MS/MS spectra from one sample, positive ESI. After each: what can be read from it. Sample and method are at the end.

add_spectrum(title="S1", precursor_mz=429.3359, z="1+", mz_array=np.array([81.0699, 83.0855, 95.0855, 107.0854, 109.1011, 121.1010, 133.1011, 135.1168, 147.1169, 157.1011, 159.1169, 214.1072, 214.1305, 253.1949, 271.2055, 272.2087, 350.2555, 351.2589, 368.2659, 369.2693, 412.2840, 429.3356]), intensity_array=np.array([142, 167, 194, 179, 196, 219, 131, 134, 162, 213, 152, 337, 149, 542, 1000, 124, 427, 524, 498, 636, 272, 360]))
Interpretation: Composition C28H45O3+; not identified further. RT 6.2 min.
Annotated peaks: 81.0699 = C6H9+ | 83.0855 = C6H11+ | 95.0855 = C7H11+ | 107.0854 = C8H11+ | 109.1011 = C8H13+ | 133.1011 = C10H13+ | 135.1168 = C10H15+ | 147.1169 = C11H15+ | 157.1011 = C12H13+ | 159.1169 = C12H15+ | 253.1949 = C19H25+ | 271.2055 = C19H27O+ | 429.3356 = C28H45O3+ precursor

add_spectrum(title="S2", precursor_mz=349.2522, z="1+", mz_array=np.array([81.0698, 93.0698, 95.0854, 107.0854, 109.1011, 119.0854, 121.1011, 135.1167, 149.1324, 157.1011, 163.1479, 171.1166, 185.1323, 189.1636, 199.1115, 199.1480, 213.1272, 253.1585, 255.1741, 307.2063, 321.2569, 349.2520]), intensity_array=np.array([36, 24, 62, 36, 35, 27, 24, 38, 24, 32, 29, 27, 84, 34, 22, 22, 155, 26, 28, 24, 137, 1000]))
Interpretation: Composition C25H33O+; not identified further. RT 6.2 min.
Annotated peaks: 81.0698 = C6H9+ | 93.0698 = C7H9+ | 95.0854 = C7H11+ | 107.0854 = C8H11+ | 109.1011 = C8H13+ | 119.0854 = C9H11+ | 135.1167 = C10H15+ | 149.1324 = C11H17+ | 157.1011 = C12H13+ | 163.1479 = C12H19+ | 171.1166 = C13H15+ | 185.1323 = C14H17+ | 189.1636 = C14H21+ | 199.1115 = C14H15O+ | 199.1480 = C15H19+ | 213.1272 = C15H17O+ | 253.1585 = C18H21O+ loss of C7H12 | 255.1741 = C18H23O+ loss of C7H10 | 307.2063 = C22H27O+ loss of C3H6 | 321.2569 = C24H33+ loss of CO | 349.2520 = C25H33O+ precursor

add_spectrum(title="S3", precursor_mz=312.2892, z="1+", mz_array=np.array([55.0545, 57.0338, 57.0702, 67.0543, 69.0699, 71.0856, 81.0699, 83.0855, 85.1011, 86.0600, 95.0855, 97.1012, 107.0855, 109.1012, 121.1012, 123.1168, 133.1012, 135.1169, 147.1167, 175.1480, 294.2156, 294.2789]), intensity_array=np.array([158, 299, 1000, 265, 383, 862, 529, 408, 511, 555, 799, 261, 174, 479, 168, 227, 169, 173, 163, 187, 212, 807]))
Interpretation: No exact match. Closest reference: FA 18:1 ([M+H]+ 283.2632), shifted by +29.0265 (+CH3N). Formula C19H37NO2, [M+H]+. The formula is firmer than the structure. RT 6.3 min.
Annotated peaks: 55.0545 = C4H7+ | 57.0338 = C3H5O+ | 57.0702 = C4H9+ | 67.0543 = C5H7+ | 69.0699 = C5H9+ | 71.0856 = C5H11+ | 81.0699 = C6H9+ | 83.0855 = C6H11+ | 85.1011 = C6H13+ | 86.0600 = C4H8NO+ | 95.0855 = C7H11+ | 97.1012 = C7H13+ | 107.0855 = C8H11+ | 109.1012 = C8H13+ | 123.1168 = C9H15+ | 133.1012 = C10H13+ | 135.1169 = C10H15+ | 294.2789 = C19H36NO+ loss of H2O

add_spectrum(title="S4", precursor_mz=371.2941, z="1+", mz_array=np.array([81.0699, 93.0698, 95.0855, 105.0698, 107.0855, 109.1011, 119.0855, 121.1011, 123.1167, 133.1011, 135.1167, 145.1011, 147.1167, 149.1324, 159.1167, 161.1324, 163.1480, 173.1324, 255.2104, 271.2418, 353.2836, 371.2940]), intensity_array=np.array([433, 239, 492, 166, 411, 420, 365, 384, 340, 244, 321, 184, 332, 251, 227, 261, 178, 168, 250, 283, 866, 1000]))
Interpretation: Composition C25H39O2+; not identified further. RT 6.3 min.
Annotated peaks: 81.0699 = C6H9+ | 93.0698 = C7H9+ | 95.0855 = C7H11+ | 105.0698 = C8H9+ | 107.0855 = C8H11+ | 109.1011 = C8H13+ | 119.0855 = C9H11+ | 123.1167 = C9H15+ | 133.1011 = C10H13+ | 135.1167 = C10H15+ | 145.1011 = C11H13+ | 147.1167 = C11H15+ | 149.1324 = C11H17+ | 159.1167 = C12H15+ | 161.1324 = C12H17+ | 163.1480 = C12H19+ | 173.1324 = C13H17+ | 255.2104 = C19H27+ | 271.2418 = C20H31+ | 353.2836 = C25H37O+ loss of H2O | 371.2940 = C25H39O2+ precursor

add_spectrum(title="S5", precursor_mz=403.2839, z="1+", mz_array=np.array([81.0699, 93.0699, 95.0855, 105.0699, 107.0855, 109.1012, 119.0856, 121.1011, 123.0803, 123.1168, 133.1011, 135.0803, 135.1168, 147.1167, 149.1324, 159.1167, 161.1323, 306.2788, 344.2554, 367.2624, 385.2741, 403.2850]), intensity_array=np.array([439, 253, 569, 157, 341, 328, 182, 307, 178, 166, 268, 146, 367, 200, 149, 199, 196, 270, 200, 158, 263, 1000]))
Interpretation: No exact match. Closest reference: Asiatic Acid, CC1CCC2(C(=O)O)CCC3(C)C(=CCC4C5(C)CC(O)C(O)C(C)(CO)C5CCC43C)C2C1C ([M+H-H2O]+ 471.3469), shifted by -68.0626 (-C5H8). Ion formula C25H39O4+. Treat the relationship as a lead only. RT 6.3 min.
Annotated peaks: 81.0699 = C6H9+ | 93.0699 = C7H9+ | 95.0855 = C7H11+ | 105.0699 = C8H9+ | 107.0855 = C8H11+ | 109.1012 = C8H13+ | 119.0856 = C9H11+ | 123.0803 = C8H11O+ | 123.1168 = C9H15+ | 133.1011 = C10H13+ | 135.1168 = C10H15+ | 147.1167 = C11H15+ | 149.1324 = C11H17+ | 159.1167 = C12H15+ | 161.1323 = C12H17+ | 367.2624 = C25H35O2+ loss of 2 H2O | 385.2741 = C25H37O3+ loss of H2O | 403.2850 = C25H39O4+ precursor

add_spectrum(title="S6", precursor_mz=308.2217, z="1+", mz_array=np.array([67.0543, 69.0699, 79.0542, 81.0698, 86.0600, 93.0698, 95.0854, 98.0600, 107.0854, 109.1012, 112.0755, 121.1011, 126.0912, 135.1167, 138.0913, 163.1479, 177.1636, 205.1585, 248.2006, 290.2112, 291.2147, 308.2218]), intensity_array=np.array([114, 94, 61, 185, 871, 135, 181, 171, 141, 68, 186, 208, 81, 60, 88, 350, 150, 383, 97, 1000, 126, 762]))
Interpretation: Composition C18H30NO3+; not identified further. RT 6.3 min.
Annotated peaks: 67.0543 = C5H7+ | 69.0699 = C5H9+ | 79.0542 = C6H7+ | 81.0698 = C6H9+ | 86.0600 = C4H8NO+ | 93.0698 = C7H9+ | 95.0854 = C7H11+ | 98.0600 = C5H8NO+ | 107.0854 = C8H11+ | 109.1012 = C8H13+ | 112.0755 = C6H10NO+ | 126.0912 = C7H12NO+ | 135.1167 = C10H15+ | 138.0913 = C8H12NO+ | 163.1479 = C12H19+ | 177.1636 = C13H21+ | 205.1585 = C14H21O+ | 248.2006 = C16H26NO+ loss of C2H4O2 | 290.2112 = C18H28NO2+ loss of H2O | 308.2218 = C18H30NO3+ precursor

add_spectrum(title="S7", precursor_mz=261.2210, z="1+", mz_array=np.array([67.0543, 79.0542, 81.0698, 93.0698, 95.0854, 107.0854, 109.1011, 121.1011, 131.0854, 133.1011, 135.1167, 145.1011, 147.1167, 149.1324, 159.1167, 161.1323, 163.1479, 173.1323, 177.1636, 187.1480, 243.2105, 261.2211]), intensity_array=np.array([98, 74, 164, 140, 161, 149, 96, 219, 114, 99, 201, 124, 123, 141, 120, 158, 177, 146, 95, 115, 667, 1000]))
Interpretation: Composition C18H29O+; not identified further. RT 6.3 min.
Annotated peaks: 67.0543 = C5H7+ | 79.0542 = C6H7+ | 81.0698 = C6H9+ | 93.0698 = C7H9+ | 95.0854 = C7H11+ | 107.0854 = C8H11+ | 109.1011 = C8H13+ | 131.0854 = C10H11+ | 133.1011 = C10H13+ | 135.1167 = C10H15+ | 145.1011 = C11H13+ | 147.1167 = C11H15+ | 149.1324 = C11H17+ | 159.1167 = C12H15+ | 161.1323 = C12H17+ | 163.1479 = C12H19+ loss of C6H10O | 173.1323 = C13H17+ loss of C5H12O | 177.1636 = C13H21+ loss of C5H8O | 187.1480 = C14H19+ loss of C4H10O | 243.2105 = C18H27+ loss of H2O | 261.2211 = C18H29O+ precursor

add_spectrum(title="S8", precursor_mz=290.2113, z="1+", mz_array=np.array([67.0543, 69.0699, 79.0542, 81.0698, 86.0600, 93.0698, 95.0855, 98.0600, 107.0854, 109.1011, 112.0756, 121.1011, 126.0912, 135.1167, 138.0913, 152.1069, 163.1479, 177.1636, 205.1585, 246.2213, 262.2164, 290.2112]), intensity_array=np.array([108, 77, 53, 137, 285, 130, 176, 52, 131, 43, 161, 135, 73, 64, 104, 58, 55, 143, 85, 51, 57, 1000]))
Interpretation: Composition C18H28NO2+; not identified further. Co-elutes with S6, which gives this ion as a fragment: possibly formed in the source. RT 6.3 min.
Annotated peaks: 67.0543 = C5H7+ | 69.0699 = C5H9+ | 79.0542 = C6H7+ | 81.0698 = C6H9+ | 86.0600 = C4H8NO+ | 93.0698 = C7H9+ | 95.0855 = C7H11+ | 98.0600 = C5H8NO+ | 107.0854 = C8H11+ | 109.1011 = C8H13+ | 112.0756 = C6H10NO+ | 126.0912 = C7H12NO+ | 135.1167 = C10H15+ | 138.0913 = C8H12NO+ | 152.1069 = C9H14NO+ | 163.1479 = C12H19+ | 177.1636 = C13H21+ | 205.1585 = C14H21O+ loss of C4H7NO | 246.2213 = C17H28N+ loss of CO2 | 262.2164 = C17H28NO+ loss of CO | 290.2112 = C18H28NO2+ precursor

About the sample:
Sample origin: Alternaria
Instrument: Q Exactive
Material: fungal culture extract
Method: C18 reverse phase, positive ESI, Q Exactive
Time: 3 weeks
Extract: ethyl acetate
Dataset: Chemical and Genetic Fungal Diversity
